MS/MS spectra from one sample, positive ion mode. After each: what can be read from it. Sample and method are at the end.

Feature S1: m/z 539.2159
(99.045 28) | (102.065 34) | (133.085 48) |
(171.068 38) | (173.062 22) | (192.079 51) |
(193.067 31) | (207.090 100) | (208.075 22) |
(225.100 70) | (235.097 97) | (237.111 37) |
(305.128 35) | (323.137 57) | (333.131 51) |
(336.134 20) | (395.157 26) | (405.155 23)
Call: Ion C25H28FN8O5+; neutral C25H27FN8O5, RDBE 16; structure open. It comes off at 6.6 min.
Peak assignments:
  395.157: C18H19N8O3+ (C7H9FO2 lost)
  207.090: C6H12FN4O3+
  193.067: C11H10FO2+
  173.062: C8H10FO3+
  99.045: C5H7O2+

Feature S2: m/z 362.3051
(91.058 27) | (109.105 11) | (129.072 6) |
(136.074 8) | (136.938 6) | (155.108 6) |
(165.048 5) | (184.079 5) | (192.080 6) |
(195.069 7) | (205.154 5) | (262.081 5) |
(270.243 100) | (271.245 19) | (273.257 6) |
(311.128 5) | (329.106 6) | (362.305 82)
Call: Ion formula C23H40NO2+; adduct and structure open. Confidence 0.96. It comes off at 7.1 min.
Peak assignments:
  362.305: C23H40NO2+ precursor
  273.257: C20H33+ (C3H7NO2 lost)
  270.243: C16H32NO2+ (C7H8 lost)
  155.108: C9H15O2+

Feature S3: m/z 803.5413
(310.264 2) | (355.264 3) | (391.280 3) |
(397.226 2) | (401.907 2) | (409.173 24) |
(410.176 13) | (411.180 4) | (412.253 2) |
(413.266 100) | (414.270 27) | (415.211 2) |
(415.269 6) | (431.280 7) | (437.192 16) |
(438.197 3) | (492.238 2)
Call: Ion formula C48H76NaO8+; adduct and structure open. Confidence 0.98. It comes off at 7.9 min.
Peak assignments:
  413.266: C24H38NaO4+
  410.176: C24H26O6+•

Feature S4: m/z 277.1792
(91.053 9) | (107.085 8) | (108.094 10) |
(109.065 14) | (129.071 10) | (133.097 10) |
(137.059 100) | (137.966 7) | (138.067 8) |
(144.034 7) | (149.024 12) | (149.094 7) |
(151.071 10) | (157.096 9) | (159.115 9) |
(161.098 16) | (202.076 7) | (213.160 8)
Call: Ion formula C17H25O3+; adduct and structure open. Confidence 0.98. It comes off at 8.5 min.
Peak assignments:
  149.024: C8H5O3+ (C9H20 lost)
  137.059: C8H9O2+ (C9H16O lost)
  129.071: C10H9+ (C7H16O3 lost)
  109.065: C7H9O+ (C10H16O2 lost)
  107.085: C8H11+ (C9H14O3 lost)
  91.053: C7H7+ (C10H18O3 lost)

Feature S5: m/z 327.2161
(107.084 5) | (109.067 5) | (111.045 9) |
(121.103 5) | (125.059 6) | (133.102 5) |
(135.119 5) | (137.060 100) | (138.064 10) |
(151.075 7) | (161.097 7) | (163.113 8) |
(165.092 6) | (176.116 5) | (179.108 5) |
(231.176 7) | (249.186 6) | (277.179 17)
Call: Ion C18H31O5+, likely [M+H]+ of C18H30O5; structure open. Confidence 0.91. It comes off at 8.5 min.
Possible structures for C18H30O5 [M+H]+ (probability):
  11-(2-methoxy-3,4-dimethyl-5-oxofuran-2-yl)undecanoic acid, COC1(CCCCCCCCCCC(=O)O)OC(=O)C(C)=C1C (41%)
  COC(=O)CCCCCCCCCCC1(O)OC(=O)C(C)=C1C (11%)
  something else (48%)
Peak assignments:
  277.179: C17H25O3+ (CH6O2 lost)
  249.186: C16H25O2+ (C2H6O3 lost)
  231.176: C16H23O+ (C2H8O4 lost)
  179.108: C11H15O2+ (C7H16O3 lost)
  165.092: C10H13O2+ (C8H18O3 lost)
  163.113: C11H15O+ (C7H16O4 lost)
  161.097: C11H13O+ (C7H18O4 lost)
  151.075: C9H11O2+ (C9H20O3 lost)
  137.060: C8H9O2+ (C10H22O3 lost)
  133.102: C10H13+ (C8H18O5 lost)
  111.045: C6H7O2+

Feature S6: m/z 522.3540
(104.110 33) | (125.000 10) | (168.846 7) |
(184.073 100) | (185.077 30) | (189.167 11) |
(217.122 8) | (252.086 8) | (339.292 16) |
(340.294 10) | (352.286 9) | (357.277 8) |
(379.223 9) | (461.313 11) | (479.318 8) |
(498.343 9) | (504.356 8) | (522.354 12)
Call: Ion formula C26H53NO7P+; adduct and structure open. Confidence 0.95. It comes off at 9.4 min.
Peak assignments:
  522.354: C26H53NO7P+ precursor
  479.318: C24H48O7P+ (C2H5N lost)
  379.223: C18H36O6P+ (C8H17NO lost)
  352.286: C21H38NO3+ (C5H15O4P lost)
  339.292: C21H39O3+ (C5H14NO4P lost)
  217.122: C14H17O2+
  184.073: C5H15NO4P+
  125.000: C2H6O4P+

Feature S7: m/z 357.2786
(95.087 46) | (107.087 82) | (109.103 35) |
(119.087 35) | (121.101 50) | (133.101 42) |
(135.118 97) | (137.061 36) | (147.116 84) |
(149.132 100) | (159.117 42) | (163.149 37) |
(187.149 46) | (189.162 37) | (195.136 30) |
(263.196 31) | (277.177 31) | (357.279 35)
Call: Ion formula C24H37O2+; adduct and structure open. Confidence 1.00. It comes off at 10.2 min.
Possible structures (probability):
  CC(CCC(=O)O)C1CCC2C3CCC4CC(O)CCC4(C)C3C(O)CC12C as [M+H-2H2O]+ (6%)
  Avideoxycholic acid, CC(CCC(=O)O)C1C(O)CC2C3CCC4CC(O)CCC4(C)C3CCC21C as [M+H-2H2O]+ (5%)
  CC(CCC(=O)O)C1CCC2C3CCC4CCCC(=O)C4(C)C3CCC12C as [M+H-H2O]+ (4%)
  CC(CCC(=O)O)C1CCC2C3C(=O)CC4CCCCC4(C)C3CCC12C as [M+H-H2O]+ (4%)
  something else (81%)
Peak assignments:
  357.279: C24H37O2+ precursor
  187.149: C14H19+ (C10H18O2 lost)
  163.149: C12H19+ (C12H18O2 lost)
  159.117: C12H15+ (C12H22O2 lost)
  149.132: C11H17+
  137.061: C8H9O2+
  135.118: C10H15+
  133.101: C10H13+
  121.101: C9H13+
  119.087: C9H11+
  109.103: C8H13+
  107.087: C8H11+

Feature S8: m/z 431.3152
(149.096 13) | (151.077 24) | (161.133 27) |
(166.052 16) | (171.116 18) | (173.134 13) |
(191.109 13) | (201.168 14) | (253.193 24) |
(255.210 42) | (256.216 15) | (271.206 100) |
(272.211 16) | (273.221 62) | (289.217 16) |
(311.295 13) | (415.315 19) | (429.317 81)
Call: Ion formula C27H43O4+; adduct and structure open. Confidence 0.98. It comes off at 10.3 min.
Peak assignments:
  311.295: C20H39O2+ (C7H4O2 lost)
  289.217: C19H29O2+ (C8H14O2 lost)
  273.221: C19H29O+ (C8H14O3 lost)
  271.206: C19H27O+ (C8H16O3 lost)
  255.210: C19H27+ (C8H16O4 lost)
  191.109: C12H15O2+
  173.134: C13H17+
  171.116: C13H15+
  161.133: C12H17+
  151.077: C9H11O2+
  149.096: C10H13O+

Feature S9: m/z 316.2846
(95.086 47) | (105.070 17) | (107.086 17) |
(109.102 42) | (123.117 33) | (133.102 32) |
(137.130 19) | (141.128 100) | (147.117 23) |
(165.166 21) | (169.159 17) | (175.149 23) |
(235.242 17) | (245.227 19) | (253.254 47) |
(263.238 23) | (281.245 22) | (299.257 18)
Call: Ion C18H38NO3+, likely [M+NH4]+ of C18H34O3; structure open. Confidence 0.94. It comes off at 10.8 min.
Possible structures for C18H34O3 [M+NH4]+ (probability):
  10-Oxooctadecanoic acid, CCCCCCCCC(=O)CCCCCCCCC(=O)O (48%)
  9-Oxooctadecanoic acid, CCCCCCCCCC(=O)CCCCCCCC(=O)O (3%)
  something else (49%)
Peak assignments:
  299.257: C18H35O3+ (NH3 lost)
  263.238: C18H31O+ (2 H2O + NH3 lost)
  253.254: C17H33O+ (CH5NO2 lost)
  245.227: C18H29+ (H9NO3 lost)
  235.242: C17H31+ (CH7NO3 lost)
  169.159: C11H21O+ (C7H17NO2 lost)
  147.117: C11H15+ (C7H23NO3 lost)
  141.128: C9H17O+ (C9H21NO2 lost)
  133.102: C10H13+ (C8H25NO3 lost)
  123.117: C9H15+ (C9H23NO3 lost)
  109.102: C8H13+
  107.086: C8H11+
  105.070: C8H9+
  95.086: C7H11+

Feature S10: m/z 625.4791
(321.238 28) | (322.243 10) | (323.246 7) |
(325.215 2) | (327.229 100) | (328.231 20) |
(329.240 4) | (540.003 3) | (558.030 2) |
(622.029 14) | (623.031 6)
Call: Unassigned. It comes off at 10.9 min.

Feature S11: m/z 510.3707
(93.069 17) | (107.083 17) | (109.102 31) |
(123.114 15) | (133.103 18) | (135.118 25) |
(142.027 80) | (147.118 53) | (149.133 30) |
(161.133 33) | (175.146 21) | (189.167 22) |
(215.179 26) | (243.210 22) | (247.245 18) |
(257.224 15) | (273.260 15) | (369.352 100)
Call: Ion C29H53NO4P+, likely [M+H]+ of C29H52NO4P; structure open. Confidence 0.72. It comes off at 11.0 min.
Possible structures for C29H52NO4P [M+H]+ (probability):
  CC(C)CCCC(C)C1CCC2C3CC=C4CC(OP(=O)(O)OCCN)CCC4(C)C3CCC12C (22%)
  CC(C)CCCC(C)C1CCC2C3CC=C4CC(NCCOP(=O)(O)O)CCC4(C)C3CCC12C (in silico) (4%)
  something else (74%)
Peak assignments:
  369.352: C27H45+ (C2H8NO4P lost)
  273.260: C20H33+
  247.245: C18H31+
  243.210: C18H27+
  215.179: C16H23+
  161.133: C12H17+
  149.133: C11H17+
  147.118: C11H15+
  142.027: C2H9NO4P+
  135.118: C10H15+
  109.102: C8H13+
  93.069: C7H9+

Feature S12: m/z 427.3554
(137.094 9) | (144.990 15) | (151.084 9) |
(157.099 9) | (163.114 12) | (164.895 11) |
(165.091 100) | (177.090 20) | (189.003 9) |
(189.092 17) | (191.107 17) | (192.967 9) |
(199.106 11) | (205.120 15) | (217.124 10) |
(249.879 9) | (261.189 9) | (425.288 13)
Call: Ion formula C29H47O2+; adduct and structure open. Class: Prenol lipids. Confidence 0.93. It comes off at 12.1 min.
Possible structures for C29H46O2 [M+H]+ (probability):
  Cc1c(C)c2c(c(C)c1O)CCC(C)(CCCC(C)CC=CC(C)C=CCC(C)C)O2 (7%)
  CC(C)=CCCC(C)=CCCC(C)CCCC1(C)CCc2c(C)c(O)c(C)c(C)c2O1 (5%)
  something else (88%)
Peak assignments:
  217.124: C14H17O2+
  191.107: C12H15O2+
  189.092: C12H13O2+
  165.091: C10H13O2+

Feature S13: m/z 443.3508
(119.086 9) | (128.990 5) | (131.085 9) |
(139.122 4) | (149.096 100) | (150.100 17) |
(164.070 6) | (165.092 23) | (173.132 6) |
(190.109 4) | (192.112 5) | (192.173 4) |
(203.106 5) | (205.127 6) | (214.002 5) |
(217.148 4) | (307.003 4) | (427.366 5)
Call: Ion formula C29H47O3+; adduct and structure open. Confidence 0.92. It comes off at 12.2 min.
Peak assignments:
  203.106: C13H15O2+
  173.132: C13H17+
  165.092: C10H13O2+
  149.096: C10H13O+
  119.086: C9H11+

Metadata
Source: Homo sapiens
Acquired on: maXis
Study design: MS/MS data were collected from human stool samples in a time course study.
Method: maXis instrument, MS/MS
Material: stool
Data set: Human Stool Study from Human Stool
